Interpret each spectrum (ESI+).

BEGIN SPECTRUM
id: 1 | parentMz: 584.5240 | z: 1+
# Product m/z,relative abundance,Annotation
285.2425,27,C17H33O3+
311.2583,27,C19H35O3+
313.2737,30,C19H37O3+
339.2896,29,C21H39O3+
549.4872,100,C35H65O4+ (H2O + NH3 lost)
567.4984,8,C35H67O5+ (NH3 lost)
584.5239,38,C35H70NO5+ precursor
END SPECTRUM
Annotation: Level 3: DG 32:1 | C35H66O5 | [M+NH4]+. It comes off at 7.5 min.

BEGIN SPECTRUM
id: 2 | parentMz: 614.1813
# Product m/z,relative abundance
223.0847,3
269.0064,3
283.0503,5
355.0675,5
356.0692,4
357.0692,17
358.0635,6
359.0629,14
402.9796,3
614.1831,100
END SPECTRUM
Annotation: Not annotated. It comes off at 7.7 min.

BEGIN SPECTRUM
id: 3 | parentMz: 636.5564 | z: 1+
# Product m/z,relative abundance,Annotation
245.2261,2,
263.2382,4,
265.2531,2,
337.2746,64,C21H37O3+
339.2903,71,C21H39O3+
527.4845,2,
545.4913,1,
601.5195,100,C39H69O4+ (H2O + NH3 lost)
619.5295,28,C39H71O5+ (NH3 lost)
636.5563,52,C39H74NO5+ precursor
END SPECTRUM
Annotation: diacylglycerol; DG 18:1_18:2; C39H70O5; [M+NH4]+. Double-bond positions are not determined. It comes off at 7.7 min.

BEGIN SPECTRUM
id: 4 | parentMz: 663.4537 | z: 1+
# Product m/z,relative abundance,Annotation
327.0778,2,
383.1401,5,C22H24O4P+
439.2023,14,C26H32O4P+
495.2659,42,C30H40O4P+
551.3278,41,C34H48O4P+
607.3903,45,C38H56O4P+ (C4H8 lost)
628.5323,1,
661.3328,1,
663.4542,100,C42H64O4P+ precursor
END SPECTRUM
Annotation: [M+H]+, C42H63O4P, CC(C)(C)c1ccc(OP(=O)(Oc2ccc(C(C)(C)C)cc2C(C)(C)C)Oc2ccc(C(C)(C)C)cc2C(C)(C)C)c(C(C)(C)C)c1, Tris(2,4-di-tert-butylphenyl)phosphate [level 2]. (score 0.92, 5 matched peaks). It comes off at 7.7 min.

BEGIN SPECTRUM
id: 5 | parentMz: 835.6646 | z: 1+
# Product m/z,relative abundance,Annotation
652.5995,13,
776.5936,22,C44H84NNaO6P+ (C3H9N lost)
833.0052,1,
835.6677,100,C47H93N2NaO6P+ precursor
END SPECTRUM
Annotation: [M+Na]+ of SM 42:2;O2, C47H93N2O6P. Estimated probability 0.99. It comes off at 7.8 min.

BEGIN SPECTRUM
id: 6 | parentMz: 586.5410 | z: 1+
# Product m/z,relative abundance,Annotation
239.2351,2,
257.2474,2,
285.2429,2,
313.2742,100,C19H37O3+
341.3047,2,
551.5041,92,C35H67O4+ (H2O + NH3 lost)
569.5145,6,C35H69O5+ (NH3 lost)
586.5415,28,C35H72NO5+ precursor
END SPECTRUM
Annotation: Fragments are those of a diacylglycerol. Mass fits DG 16:0_16:0, C35H68O5, as [M+NH4]+. It comes off at 7.9 min.

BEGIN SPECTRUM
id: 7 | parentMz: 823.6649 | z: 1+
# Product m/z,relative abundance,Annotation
640.6022,12,
764.5951,24,C43H84NNaO6P+ (C3H9N lost)
821.0363,1,
823.6682,100,C46H93N2NaO6P+ precursor
END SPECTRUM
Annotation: C46H93N2NaO6P+; most likely C46H93N2O6P as [M+Na]+. No structure assigned. Estimated probability 0.99. It comes off at 8.0 min.

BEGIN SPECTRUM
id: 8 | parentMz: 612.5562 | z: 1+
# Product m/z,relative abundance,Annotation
239.2372,2,
257.2482,1,
265.2528,2,
313.2742,69,C19H37O3+
339.2901,67,C21H39O3+
575.6841,1,
577.5191,100,C37H69O4+ (H2O + NH3 lost)
595.5306,11,C37H71O5+ (NH3 lost)
612.5563,23,C37H74NO5+ precursor
END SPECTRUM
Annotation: [M+NH4]+ of DG 16:0_18:1, C37H70O5 (rule-based lipid annotation). It comes off at 8.0 min.

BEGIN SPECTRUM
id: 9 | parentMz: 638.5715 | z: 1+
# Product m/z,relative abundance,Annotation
247.2426,1,
265.2514,3,
339.2896,100,C21H39O3+
603.5348,82,C39H71O4+ (H2O + NH3 lost)
621.5450,10,C39H73O5+ (NH3 lost)
638.5721,35,C39H76NO5+ precursor
END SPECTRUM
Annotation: Fragments are those of a diacylglycerol. Mass fits DG 18:1_18:1, C39H72O5, as [M+NH4]+. It comes off at 8.0 min.

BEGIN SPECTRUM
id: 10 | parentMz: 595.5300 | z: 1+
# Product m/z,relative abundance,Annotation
236.2362,4,
237.2349,1,
247.2476,2,
265.2524,3,
313.2740,15,C19H37O3+
339.2883,11,C21H39O3+
339.3260,1,
547.5541,2,
577.5204,100,C37H69O4+ (H2O lost)
595.5336,16,C37H71O5+ precursor
END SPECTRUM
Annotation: C37H71O5+; most likely C37H70O5 as [M+H]+. No structure assigned. Class: Glycerolipids. Estimated probability 0.96. It comes off at 8.1 min.

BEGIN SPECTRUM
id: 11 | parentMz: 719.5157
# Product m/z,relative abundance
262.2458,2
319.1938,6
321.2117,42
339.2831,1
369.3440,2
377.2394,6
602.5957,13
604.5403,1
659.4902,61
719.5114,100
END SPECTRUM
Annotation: Unknown. It comes off at 8.1 min.

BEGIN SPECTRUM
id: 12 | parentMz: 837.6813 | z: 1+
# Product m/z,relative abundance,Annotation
654.6154,12,
778.6089,23,C44H86NNaO6P+ (C3H9N lost)
835.0101,1,
837.6813,100,C47H95N2NaO6P+ precursor
END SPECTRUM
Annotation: [M+Na]+ of SM 42:1;O2, C47H95N2O6P. Estimated probability 0.94. It comes off at 8.2 min.

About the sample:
Study organism: Homo sapiens
Project: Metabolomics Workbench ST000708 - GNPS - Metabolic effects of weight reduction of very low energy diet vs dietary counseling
